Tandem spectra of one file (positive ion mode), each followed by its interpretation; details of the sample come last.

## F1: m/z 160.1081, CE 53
55.055 8 "C4H7+"
56.050 1
57.034 2
58.066 100 "C3H8N+"
59.050 16 "C3H7O+"
59.073 31
60.081 98 "C3H10N+"
73.065 2
83.049 1
100.076 3
101.060 6 "C5H9O2+ (CH5N3 lost)"
160.108 5 "C6H14N3O2+ precursor"
Call: Ion formula C6H14N3O2+; adduct and structure open. (p = 0.99). tR 8.8 min.

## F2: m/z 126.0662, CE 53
81.045 2 "C4H5N2+ (CH3NO lost)"
82.029 3 "C4H4NO+ (CH4N2 lost)"
82.997 3
83.060 3 "C4H7N2+ (HNCO lost)"
85.028 5
92.003 5
94.040 4 "C4H4N3+ (CH4O lost)"
95.024 10 "C4H3N2O+ (CH5N lost)"
109.040 26 "C5H5N2O+ (NH3 lost)"
126.066 100 "C5H8N3O+ precursor"
Call: Ion formula C5H8N3O+; adduct and structure open. (p = 1.00). tR 8.9 min.

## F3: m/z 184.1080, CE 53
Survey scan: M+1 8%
53.003 1
67.042 2
68.050 18 "C4H6N+"
70.065 2
81.045 2
82.052 2
83.061 6 "C4H7N2+"
86.097 1
95.061 100 "C5H7N2+ (C3H7NO2 lost)"
98.060 1
98.984 1
102.055 3
112.087 29 "C5H10N3+ (C3H4O2 lost)"
122.071 25 "C6H8N3+ (C2H6O2 lost)"
126.091 1
184.108 48 "C8H14N3O2+ precursor"
Call: Ion C8H14N3O2+, likely [M+H]+ of C8H13N3O2; structure open. (p = 0.99). tR 9.2 min.
Candidates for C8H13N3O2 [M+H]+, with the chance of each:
CC(O)C(=O)NCCc1cnc[nH]1 (in silico) (0.18)
not listed (0.82)

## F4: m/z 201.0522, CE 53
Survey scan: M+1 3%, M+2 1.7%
56.916 2
72.081 3
92.002 4
98.984 100 "H4O4P+"
117.024 3
127.016 18 "C2H8O4P+ (C3H6O2 lost)"
140.011 2
195.124 3
Call: Ion C5H14O6P+, likely [M+H]+ of C5H13O6P; structure open. (p = 0.98). tR 9.4 min.
Candidates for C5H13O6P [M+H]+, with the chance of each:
2,3-dihydroxypropyl ethyl hydrogen phosphate, CCOP(=O)(O)OCC(O)CO (0.39)
1,3-dihydroxypropan-2-yl ethyl hydrogen phosphate, CCOP(=O)(O)OC(CO)CO (0.19)
not listed (0.42)

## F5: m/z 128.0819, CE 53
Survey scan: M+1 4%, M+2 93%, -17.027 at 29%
55.054 7 "C4H7+ (CH3N3O lost)"
56.050 5 "C3H6N+ (C2H4N2O lost)"
67.042 5
69.034 16 "C4H5O+ (CH5N3 lost)"
71.060 5 "C3H7N2+ (C2H3NO lost)"
82.065 22
86.060 100 "C4H8NO+ (CH2N2 lost)"
87.044 59
92.003 12
111.055 7 "C5H7N2O+ (NH3 lost)"
111.978 5
128.082 53 "C5H10N3O+ precursor"
Call: Ion formula C5H10N3O+; adduct and structure open. (p = 1.00). tR 9.5 min.

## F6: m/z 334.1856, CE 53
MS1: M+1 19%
53.039 2
55.018 2
57.034 7 "C3H5O+"
58.066 2
60.081 14 "C3H10N+"
65.039 2
67.054 13 "C5H7+"
79.054 11 "C6H7+"
81.070 22 "C6H9+"
84.081 4 "C5H10N+"
85.029 100 "C4H5O2+"
85.065 2
86.976 2
91.054 4
109.065 23 "C7H9O+"
109.896 2
137.060 19 "C8H9O2+"
144.101 3
334.186 96 "C15H28NO7+ precursor"
Call: Ion formula C15H28NO7+; adduct and structure open. (p = 1.00). tR 9.5 min.

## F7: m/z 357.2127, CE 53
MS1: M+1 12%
56.050 12 "C3H6N+"
68.050 1
70.065 100 "C4H8N+"
72.081 7 "C4H10N+"
83.060 32 "C4H7N2+"
84.044 30 "C4H6NO+"
86.097 10 "C5H12N+"
90.091 2
92.003 2
101.072 2
115.054 2
116.070 6 "C5H10NO2+"
129.066 3
132.102 9 "C6H14NO2+"
160.076 2
180.113 5 "C9H14N3O+"
181.097 5 "C9H13N2O2+"
187.108 6 "C8H15N2O3+"
196.145 3
197.129 2
208.108 3
209.093 4
242.150 3
265.329 2
339.203 19 "C16H27N4O4+ (H2O lost)"
340.185 11
357.213 16 "C16H29N4O5+ precursor"
Call: Ion C16H29N4O5+, likely [M+H]+ of C16H28N4O5; structure open. (p = 0.95). tR 9.7 min.
Candidates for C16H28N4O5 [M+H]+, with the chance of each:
Gln-Pro-Ile, CCC(C)C(NC(=O)C1CCCN1C(=O)C(N)CCC(N)=O)C(=O)O (0.19)
not listed (0.81)

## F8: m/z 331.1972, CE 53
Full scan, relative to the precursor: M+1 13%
53.003 2
56.050 26 "C3H6N+"
60.045 2
68.050 2
69.070 9 "C5H9+"
83.060 52 "C4H7N2+"
84.045 100 "C4H6NO+"
86.097 47 "C5H12N+"
90.055 19 "C3H8NO2+"
92.001 4
92.006 2
96.044 2
101.071 5 "C4H9N2O+"
113.071 2
129.066 15 "C5H9N2O2+"
152.107 5 "C9H14NO+"
169.134 3
176.797 2
196.145 20 "C10H18N3O+"
197.129 10 "C10H17N2O2+"
214.155 4 "C10H20N3O2+"
224.140 4 "C11H18N3O2+"
225.123 11 "C11H17N2O3+"
242.150 9 "C11H20N3O3+ (C3H7NO2 lost)"
268.075 2
313.187 38 "C14H25N4O4+ (H2O lost)"
314.171 12 "C14H24N3O5+ (NH3 lost)"
331.198 17 "C14H27N4O5+ precursor"
Call: Ion C14H27N4O5+, likely [M+H]+ of C14H26N4O5; structure open. (p = 0.97). tR 9.8 min.
Candidates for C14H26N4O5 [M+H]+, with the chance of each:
Gln-Leu-Ala, CC(C)CC(NC(=O)C(N)CCC(N)=O)C(=O)NC(C)C(=O)O (0.15)
Gln-Ile-Ala, CCC(C)C(NC(=O)C(N)CCC(N)=O)C(=O)NC(C)C(=O)O (0.06)
not listed (0.79)

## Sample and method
Organism: Mus musculus
MS platform: Thermo Q Exactive Orbitrap
Treatment: vehicle (saline)
Time: 4 h after injection
Material: duodenum intestinal content
Sample: treatment group: Vehicle; sample source: Intestinal content; chromatography: HILIC; Merck SeQuant ZIC-HILIC (150 x 2.1 mm, 5 µm)
Title: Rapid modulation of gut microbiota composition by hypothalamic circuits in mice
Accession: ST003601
